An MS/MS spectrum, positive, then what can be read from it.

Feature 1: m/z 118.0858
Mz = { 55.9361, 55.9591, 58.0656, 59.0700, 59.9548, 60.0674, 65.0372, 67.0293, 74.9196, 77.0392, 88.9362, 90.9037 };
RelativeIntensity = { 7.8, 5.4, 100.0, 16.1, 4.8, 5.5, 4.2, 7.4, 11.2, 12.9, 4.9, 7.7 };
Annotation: Ion formula C5H12NO2+; adduct and structure open. Likely class: Carboxylic acids and derivatives. (p = 0.99). Retention time: 1.9 min.
Peak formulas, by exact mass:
58.0656 C3H8N+ (C2H4O2 lost)
65.0372 C5H5+ (2 H2O + NH3 lost)

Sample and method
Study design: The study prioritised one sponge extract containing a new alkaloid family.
Run type: standard
Method: UPLC-QTOF MS/MS, Agilent 6545
Study: Marine Specimens Lab
Repository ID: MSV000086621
